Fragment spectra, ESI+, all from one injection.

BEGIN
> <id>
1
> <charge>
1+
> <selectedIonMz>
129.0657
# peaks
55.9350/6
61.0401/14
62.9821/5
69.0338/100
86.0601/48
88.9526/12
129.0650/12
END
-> The ion is C5H9N2O2+. May be an in-source fragment. Estimated probability 1.00. It comes off at 4.0 min.
Peak formulas, by exact mass: m/z 69.0338 C4H5O+; m/z 86.0601 C4H8NO+; m/z 129.0650 C5H9N2O2+ precursor

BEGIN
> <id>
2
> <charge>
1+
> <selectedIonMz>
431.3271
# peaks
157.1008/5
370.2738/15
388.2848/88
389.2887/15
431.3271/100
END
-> C26H43N2O3+ fits the precursor and fragments; [M+H]+ of C26H42N2O3. Structure not assigned. It comes off at 3.8 min.
Peak formulas, by exact mass: m/z 157.1008 C12H13+; m/z 370.2738 C24H36NO2+; m/z 388.2848 C24H38NO3+; m/z 431.3271 C26H43N2O3+ precursor

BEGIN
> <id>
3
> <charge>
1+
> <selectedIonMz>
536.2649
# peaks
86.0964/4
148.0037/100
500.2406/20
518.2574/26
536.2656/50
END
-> C26H43NNaO7S+; most likely C26H43NO7S as [M+Na]+. No structure assigned. Estimated probability 0.98. It comes off at 3.8 min.
Peak formulas, by exact mass: m/z 86.0964 C5H12N+; m/z 536.2656 C26H43NNaO7S+ precursor
Candidates for C26H43NO7S [M+Na]+, with the chance of each: 7-oxo-taurodeoxycholate, CC(CCC(=O)NCCS(=O)(=O)O)C1CCC2C3C(=O)CC4CC(O)CCC4(C)C3CC(O)C12C, p=11%; something else, p=89%

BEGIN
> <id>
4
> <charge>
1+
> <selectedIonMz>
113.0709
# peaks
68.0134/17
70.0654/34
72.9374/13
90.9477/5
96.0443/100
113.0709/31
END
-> The ion is C5H9N2O+. Estimated probability 1.00. It comes off at 3.9 min.
Peak formulas, by exact mass: m/z 68.0134 C3H2NO+; m/z 70.0654 C4H8N+; m/z 96.0443 C5H6NO+; m/z 113.0709 C5H9N2O+ precursor

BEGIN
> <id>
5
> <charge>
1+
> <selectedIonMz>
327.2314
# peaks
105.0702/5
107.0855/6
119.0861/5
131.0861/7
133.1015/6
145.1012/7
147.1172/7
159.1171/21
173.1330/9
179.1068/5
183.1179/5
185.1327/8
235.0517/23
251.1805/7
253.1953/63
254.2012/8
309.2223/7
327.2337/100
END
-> The ion is C22H31O2+. Estimated probability 0.99. It comes off at 4.0 min.
Peak formulas, by exact mass: m/z 105.0702 C8H9+; m/z 107.0855 C8H11+; m/z 119.0861 C9H11+; m/z 131.0861 C10H11+; m/z 133.1015 C10H13+; m/z 145.1012 C11H13+; m/z 147.1172 C11H15+; m/z 159.1171 C12H15+; m/z 173.1330 C13H17+; m/z 179.1068 C11H15O2+; m/z 185.1327 C14H17+; m/z 251.1805 C19H23+; m/z 253.1953 C19H25+; m/z 309.2223 C22H29O+; m/z 327.2337 C22H31O2+ precursor

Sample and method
Organism: Rattus norvegicus
Instrument: Q Exactive
Run details: setting: site NY; method: C18 reverse phase, positive mode, Q Exactive; material: cecum; extract: 50% MeOH
Project: CMI - SEED - Cecum Metabolomics
Keywords: rat, cecum, SEED, CMI
